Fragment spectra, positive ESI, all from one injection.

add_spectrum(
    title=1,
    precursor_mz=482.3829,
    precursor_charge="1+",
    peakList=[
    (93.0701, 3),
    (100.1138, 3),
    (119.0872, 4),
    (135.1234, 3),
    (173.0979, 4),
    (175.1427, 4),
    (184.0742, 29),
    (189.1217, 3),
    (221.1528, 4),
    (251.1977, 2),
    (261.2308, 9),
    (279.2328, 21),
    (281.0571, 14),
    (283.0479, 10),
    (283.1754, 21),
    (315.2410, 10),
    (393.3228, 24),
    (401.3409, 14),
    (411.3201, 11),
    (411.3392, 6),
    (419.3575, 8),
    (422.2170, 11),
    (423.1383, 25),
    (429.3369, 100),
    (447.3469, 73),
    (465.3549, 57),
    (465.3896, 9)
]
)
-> The ion is C28H52NO5+. It comes off at 66 s.
Peak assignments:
- 184.0742: C9H12O4+•
- 221.1528: C14H21O2+
- 279.2328: C18H31O2+
- 393.3228: C24H43NO3+•
- 401.3409: C27H45O2+ (CH7NO3 lost)
- 429.3369: C28H45O3+ (2 H2O + NH3 lost)
- 447.3469: C28H47O4+ (H2O + NH3 lost)

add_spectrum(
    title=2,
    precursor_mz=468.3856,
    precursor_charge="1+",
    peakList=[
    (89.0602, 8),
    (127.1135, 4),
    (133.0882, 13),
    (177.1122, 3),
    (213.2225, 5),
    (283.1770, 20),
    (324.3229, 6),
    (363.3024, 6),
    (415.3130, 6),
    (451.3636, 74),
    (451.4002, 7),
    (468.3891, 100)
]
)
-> C24H54NO7+; most likely C24H50O7 as [M+NH4]+. No structure assigned. Class: Organooxygen compounds. It comes off at 109 s.
Peak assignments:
- 213.2225: C14H29O+
- 283.1770: C12H27O7+
- 451.3636: C24H51O7+ (NH3 lost)
- 468.3891: C24H54NO7+ (precursor)
Possible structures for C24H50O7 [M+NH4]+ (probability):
- Hexaethylene glycol monododecyl ether, CCCCCCCCCCCCOCCOCCOCCOCCOCCOCCO: 28%
- CCCCCCCCCCC(C)OCCOCCOCCOCCOCCOCCO (in silico): 4%
- CCCCCCCC(CCCC)OCCOCCOCCOCCOCCOCCO: 3%
- none of these: 65%

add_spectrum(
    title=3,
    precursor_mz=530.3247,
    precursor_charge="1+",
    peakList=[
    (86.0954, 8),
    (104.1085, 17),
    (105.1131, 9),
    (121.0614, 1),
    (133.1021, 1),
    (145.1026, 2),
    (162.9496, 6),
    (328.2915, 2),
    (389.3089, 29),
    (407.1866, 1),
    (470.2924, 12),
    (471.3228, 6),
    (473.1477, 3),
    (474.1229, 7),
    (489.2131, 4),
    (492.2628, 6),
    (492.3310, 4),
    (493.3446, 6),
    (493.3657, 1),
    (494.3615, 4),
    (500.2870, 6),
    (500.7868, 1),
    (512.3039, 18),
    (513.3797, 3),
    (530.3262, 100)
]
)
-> [M+H]+ of LPE 22:4, C27H48NO7P (rule-based lipid annotation). The chain is known only by its carbons and double bonds. It comes off at 117 s.
Peak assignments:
- 133.1021: C10H13+
- 471.3228: C26H48O5P+ (CHNO2 lost)
- 530.3262: C27H49NO7P+ (precursor)

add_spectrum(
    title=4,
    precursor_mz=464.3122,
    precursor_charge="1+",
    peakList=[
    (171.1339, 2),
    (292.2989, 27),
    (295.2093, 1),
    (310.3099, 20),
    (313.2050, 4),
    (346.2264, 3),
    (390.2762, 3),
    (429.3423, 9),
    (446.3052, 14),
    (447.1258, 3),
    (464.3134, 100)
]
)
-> Lipid LPE O-18:2 (C23H46NO6P, [M+H]+); chains and positions are not fixed. It comes off at 135 s.
Peak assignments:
- 292.2989: C20H38N+
- 310.3099: C20H40NO+
- 390.2762: C20H41NO4P+ (C3H6O2 lost)
- 446.3052: C23H45NO5P+ (H2O lost)
- 464.3134: C23H47NO6P+ (precursor)

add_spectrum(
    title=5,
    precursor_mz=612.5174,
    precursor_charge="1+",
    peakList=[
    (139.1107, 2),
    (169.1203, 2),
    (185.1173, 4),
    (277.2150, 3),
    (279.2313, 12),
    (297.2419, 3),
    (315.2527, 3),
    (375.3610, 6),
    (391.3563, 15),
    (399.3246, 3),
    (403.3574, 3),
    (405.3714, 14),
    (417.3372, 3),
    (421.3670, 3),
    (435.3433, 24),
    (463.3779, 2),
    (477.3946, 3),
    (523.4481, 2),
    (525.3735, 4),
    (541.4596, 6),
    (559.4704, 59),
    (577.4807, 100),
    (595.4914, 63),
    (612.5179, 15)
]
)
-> C36H70NO6+; most likely C36H66O6 as [M+NH4]+. No structure assigned. It comes off at 141 s.
Peak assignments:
- 185.1173: C10H17O3+
- 279.2313: C18H31O2+
- 375.3610: C26H47O+
- 391.3563: C26H47O2+
- 405.3714: C27H49O2+
- 541.4596: C36H61O3+ (H9NO3 lost)
- 559.4704: C36H63O4+ (2 H2O + NH3 lost)
- 577.4807: C36H65O5+ (H2O + NH3 lost)
- 595.4914: C36H67O6+ (NH3 lost)
- 612.5179: C36H70NO6+ (precursor)

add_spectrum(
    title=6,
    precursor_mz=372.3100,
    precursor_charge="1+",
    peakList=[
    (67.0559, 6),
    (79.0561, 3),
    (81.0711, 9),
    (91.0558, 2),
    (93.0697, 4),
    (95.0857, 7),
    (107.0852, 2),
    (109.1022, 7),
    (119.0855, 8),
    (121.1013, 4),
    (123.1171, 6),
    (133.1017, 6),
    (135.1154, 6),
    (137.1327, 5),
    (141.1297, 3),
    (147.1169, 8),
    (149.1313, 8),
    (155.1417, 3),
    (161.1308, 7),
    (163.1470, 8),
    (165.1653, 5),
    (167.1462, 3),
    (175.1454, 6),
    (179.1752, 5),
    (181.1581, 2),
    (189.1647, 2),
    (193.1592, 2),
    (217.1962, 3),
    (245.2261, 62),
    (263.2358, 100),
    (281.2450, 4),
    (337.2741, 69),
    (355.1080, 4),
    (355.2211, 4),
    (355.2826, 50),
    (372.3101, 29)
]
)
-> The ion is C21H42NO4+. Class: Fatty Acyls. It comes off at 142 s.
Peak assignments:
- 95.0857: C7H11+
- 109.1022: C8H13+
- 119.0855: C9H11+
- 121.1013: C9H13+
- 123.1171: C9H15+
- 133.1017: C10H13+
- 137.1327: C10H17+
- 147.1169: C11H15+
- 245.2261: C18H29+
- 263.2358: C18H31O+
- 337.2741: C21H37O3+ (H2O + NH3 lost)
- 355.2826: C21H39O4+ (NH3 lost)
- 372.3101: C21H42NO4+ (precursor)

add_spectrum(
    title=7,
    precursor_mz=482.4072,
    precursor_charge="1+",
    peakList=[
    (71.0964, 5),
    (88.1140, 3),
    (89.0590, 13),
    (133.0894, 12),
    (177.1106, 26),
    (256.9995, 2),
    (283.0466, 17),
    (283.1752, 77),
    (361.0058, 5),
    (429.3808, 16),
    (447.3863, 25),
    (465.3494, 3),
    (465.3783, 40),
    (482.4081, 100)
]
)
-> The ion is C25H56NO7+. Class: Organooxygen compounds. It comes off at 182 s.
Peak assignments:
- 283.1752: C12H27O7+
- 465.3783: C25H53O7+ (NH3 lost)
- 482.4081: C25H56NO7+ (precursor)

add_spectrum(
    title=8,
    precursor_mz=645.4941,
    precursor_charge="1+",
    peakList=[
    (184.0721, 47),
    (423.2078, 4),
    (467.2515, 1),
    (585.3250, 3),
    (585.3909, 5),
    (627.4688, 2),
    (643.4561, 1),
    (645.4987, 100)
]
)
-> Fragments are those of a sphingomyelin. Mass fits SM 30:2;O2, C35H69N2O6P, as [M+H]+. It comes off at 224 s.

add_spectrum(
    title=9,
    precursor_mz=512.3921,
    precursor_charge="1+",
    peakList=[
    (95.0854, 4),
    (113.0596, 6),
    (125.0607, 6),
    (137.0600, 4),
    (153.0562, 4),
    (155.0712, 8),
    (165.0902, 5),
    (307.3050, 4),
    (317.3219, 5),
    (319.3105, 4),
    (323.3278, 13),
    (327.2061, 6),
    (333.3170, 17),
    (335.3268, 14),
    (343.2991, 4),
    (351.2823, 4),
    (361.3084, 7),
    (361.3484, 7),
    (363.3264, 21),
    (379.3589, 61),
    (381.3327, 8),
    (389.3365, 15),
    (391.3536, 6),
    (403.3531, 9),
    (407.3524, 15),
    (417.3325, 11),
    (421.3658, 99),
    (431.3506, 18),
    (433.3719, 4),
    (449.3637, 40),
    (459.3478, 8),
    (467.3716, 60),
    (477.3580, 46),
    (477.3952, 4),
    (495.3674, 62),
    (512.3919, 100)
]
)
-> C29H54NO6+; most likely C29H50O6 as [M+NH4]+. No structure assigned. It comes off at 235 s.
Peak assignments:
- 113.0596: C6H9O2+
- 125.0607: C7H9O2+
- 155.0712: C8H11O3+
- 165.0902: C10H13O2+
- 317.3219: C23H41+
- 333.3170: C23H41O+
- 361.3084: C24H41O2+
- 361.3484: C25H45O+
- 363.3264: C24H43O2+
- 379.3589: C25H47O2+
- 407.3524: C26H47O3+
- 421.3658: C27H49O3+ (C2H5NO3 lost)
- 431.3506: C28H47O3+ (CH7NO3 lost)
- 449.3637: C28H49O4+ (CH5NO2 lost)
- 459.3478: C29H47O4+ (2 H2O + NH3 lost)
- 467.3716: C28H51O5+ (CH3NO lost)
- 477.3580: C29H49O5+ (H2O + NH3 lost)
- 495.3674: C29H51O6+ (NH3 lost)
- 512.3919: C29H54NO6+ (precursor)

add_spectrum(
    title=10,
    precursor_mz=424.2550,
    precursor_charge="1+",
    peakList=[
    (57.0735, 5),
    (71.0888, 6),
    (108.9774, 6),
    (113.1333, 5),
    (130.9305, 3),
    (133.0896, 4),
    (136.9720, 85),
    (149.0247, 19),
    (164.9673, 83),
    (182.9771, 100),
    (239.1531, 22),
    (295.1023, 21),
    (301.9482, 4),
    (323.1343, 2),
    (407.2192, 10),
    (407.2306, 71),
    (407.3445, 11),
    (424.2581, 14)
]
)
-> C20H42NO4S2+; most likely C20H38O4S2 as [M+NH4]+. No structure assigned. It comes off at 247 s.
Peak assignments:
- 108.9774: C2H5OS2+
- 113.1333: C8H17+
- 136.9720: C3H5O2S2+
- 164.9673: C4H5O3S2+
- 182.9771: C4H7O4S2+
- 295.1023: C12H23O4S2+
- 407.2306: C20H39O4S2+ (NH3 lost)
- 424.2581: C20H42NO4S2+ (precursor)
Possible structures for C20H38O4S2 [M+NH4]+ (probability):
- CCCCC(CC)COC(=O)CSSCC(=O)OCC(CC)CCCC: 29%
- CC(C)CCCCCOC(=O)CSSCC(=O)OCCCCCC(C)C: 14%
- octyl 2-[(2-octoxy-2-oxoethyl)disulfanyl]acetate, CCCCCCCCOC(=O)CSSCC(=O)OCCCCCCCC: 7%
- CCCCC(C)CCOC(=O)CSSCC(=O)OCCC(C)CCCC: 4%
- CC(C)CCC(C)COC(=O)CSSCC(=O)OCC(C)CCC(C)C: 3%
- none of these: 43%

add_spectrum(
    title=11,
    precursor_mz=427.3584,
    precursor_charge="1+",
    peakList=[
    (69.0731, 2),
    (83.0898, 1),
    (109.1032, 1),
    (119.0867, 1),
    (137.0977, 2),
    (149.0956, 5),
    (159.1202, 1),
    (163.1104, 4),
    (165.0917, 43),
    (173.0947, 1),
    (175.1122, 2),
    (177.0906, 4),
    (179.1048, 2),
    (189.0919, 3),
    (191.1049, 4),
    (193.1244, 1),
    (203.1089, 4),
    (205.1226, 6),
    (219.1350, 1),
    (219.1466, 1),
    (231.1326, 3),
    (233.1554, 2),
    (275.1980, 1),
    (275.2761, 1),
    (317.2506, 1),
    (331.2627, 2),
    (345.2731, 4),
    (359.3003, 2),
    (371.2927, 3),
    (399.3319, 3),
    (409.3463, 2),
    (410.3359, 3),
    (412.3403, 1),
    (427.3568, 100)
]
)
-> The ion is C29H47O2+. Class: Prenol lipids. It comes off at 296 s.
Peak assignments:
- 149.0956: C10H13O+
- 165.0917: C10H13O2+
- 175.1122: C12H15O+
- 177.0906: C11H13O2+
- 189.0919: C12H13O2+
- 205.1226: C13H17O2+
- 233.1554: C15H21O2+
- 331.2627: C22H35O2+ (C7H12 lost)
- 371.2927: C25H39O2+ (C4H8 lost)
- 409.3463: C29H45O+ (H2O lost)
- 427.3568: C29H47O2+ (precursor)
Possible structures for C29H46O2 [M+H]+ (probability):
- CC(C)=CCCC(C)=CCCC(C)CCCC1(C)CCc2c(C)c(O)c(C)c(C)c2O1: 48%
- none of these: 52%

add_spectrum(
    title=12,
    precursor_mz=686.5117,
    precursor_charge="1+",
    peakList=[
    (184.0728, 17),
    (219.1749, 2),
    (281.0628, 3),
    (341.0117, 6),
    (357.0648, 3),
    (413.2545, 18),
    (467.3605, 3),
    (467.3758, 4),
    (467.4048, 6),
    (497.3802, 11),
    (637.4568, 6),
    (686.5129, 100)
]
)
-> Level 3: PC O-30:3 | C38H72NO7P | [M+H]+. It comes off at 314 s.
Peak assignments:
- 184.0728: C5H15NO4P+
- 219.1749: C15H23O+
- 637.4568: C37H66O6P+ (CH7NO lost)
- 686.5129: C38H73NO7P+ (precursor)

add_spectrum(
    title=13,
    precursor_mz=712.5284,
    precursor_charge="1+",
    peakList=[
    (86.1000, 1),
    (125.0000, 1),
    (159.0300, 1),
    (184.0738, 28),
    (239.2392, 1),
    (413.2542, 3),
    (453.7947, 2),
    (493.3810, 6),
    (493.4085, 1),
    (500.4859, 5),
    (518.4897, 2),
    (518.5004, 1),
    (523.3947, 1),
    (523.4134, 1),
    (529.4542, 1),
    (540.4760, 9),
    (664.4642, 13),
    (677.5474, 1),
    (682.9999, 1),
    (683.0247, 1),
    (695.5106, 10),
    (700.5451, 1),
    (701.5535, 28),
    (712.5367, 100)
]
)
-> [M+H]+ of PC O-32:4, C40H74NO7P (rule-based lipid annotation). It comes off at 314 s.
Peak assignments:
- 184.0738: C5H15NO4P+
- 493.3810: C30H54O3P+
- 500.4859: C34H62NO+
- 523.3947: C31H56O4P+
- 523.4134: C28H60O6P+
- 712.5367: C40H75NO7P+ (precursor)

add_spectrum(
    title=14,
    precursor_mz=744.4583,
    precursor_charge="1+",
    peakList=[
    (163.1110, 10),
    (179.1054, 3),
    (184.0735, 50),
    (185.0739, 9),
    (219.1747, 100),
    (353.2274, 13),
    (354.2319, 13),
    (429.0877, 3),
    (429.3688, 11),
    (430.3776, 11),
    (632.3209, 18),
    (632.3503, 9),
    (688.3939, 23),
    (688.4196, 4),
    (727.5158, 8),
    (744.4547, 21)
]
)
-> phosphatidylcholine; PC 34:9; C42H66NO8P; [M+H]+. It comes off at 326 s.
Peak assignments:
- 163.1110: C11H15O+
- 184.0735: C5H15NO4P+
- 219.1747: C15H23O+
- 353.2274: C27H29+
- 354.2319: C20H35O3P+•
- 688.3939: C38H59NO8P+ (C4H8 lost)
- 744.4547: C42H67NO8P+ (precursor)

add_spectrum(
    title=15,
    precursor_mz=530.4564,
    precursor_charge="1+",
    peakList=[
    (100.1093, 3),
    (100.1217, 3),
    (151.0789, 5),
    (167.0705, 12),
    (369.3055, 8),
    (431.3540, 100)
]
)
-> The ion is C34H60NO3+. It comes off at 330 s.
Peak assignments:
- 167.0705: C9H11O3+
- 431.3540: C28H47O3+ (C6H13N lost)

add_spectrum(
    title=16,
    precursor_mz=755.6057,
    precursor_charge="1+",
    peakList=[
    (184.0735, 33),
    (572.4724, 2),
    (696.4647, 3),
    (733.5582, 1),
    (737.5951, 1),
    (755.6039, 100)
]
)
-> C43H84N2O6P+; most likely C43H83N2O6P as [M+H]+. No structure assigned. Class: Sphingolipids. It comes off at 370 s.
Peak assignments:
- 184.0735: C5H15NO4P+
- 755.6039: C43H84N2O6P+ (precursor)

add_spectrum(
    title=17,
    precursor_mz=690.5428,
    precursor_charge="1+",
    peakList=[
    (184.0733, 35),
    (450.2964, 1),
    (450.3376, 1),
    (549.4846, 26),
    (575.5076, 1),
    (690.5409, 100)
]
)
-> Level 3: PC O-30:1 | C38H76NO7P | [M+H]+. Sum composition; the individual chains are not resolved. It comes off at 380 s.
Peak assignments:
- 184.0733: C5H15NO4P+
- 690.5409: C38H77NO7P+ (precursor)

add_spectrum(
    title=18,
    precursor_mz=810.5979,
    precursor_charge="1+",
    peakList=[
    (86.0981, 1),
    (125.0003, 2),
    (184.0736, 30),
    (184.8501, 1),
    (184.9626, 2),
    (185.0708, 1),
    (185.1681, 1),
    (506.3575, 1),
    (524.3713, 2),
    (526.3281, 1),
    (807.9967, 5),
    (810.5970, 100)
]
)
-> Fragments are those of a phosphatidylcholine. Mass fits PC 38:4, C46H84NO8P, as [M+H]+. It comes off at 412 s.
Peak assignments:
- 125.0003: C2H6O4P+
- 184.0736: C5H15NO4P+
- 524.3713: C26H55NO7P+
- 810.5970: C46H85NO8P+ (precursor)

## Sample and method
Organism: Homo sapiens
Study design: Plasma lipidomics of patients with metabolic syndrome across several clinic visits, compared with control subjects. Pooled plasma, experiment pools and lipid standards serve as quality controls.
Sample metadata: clinical group: metabolic syndrome; time: visit 4; material: plasma
Dataset: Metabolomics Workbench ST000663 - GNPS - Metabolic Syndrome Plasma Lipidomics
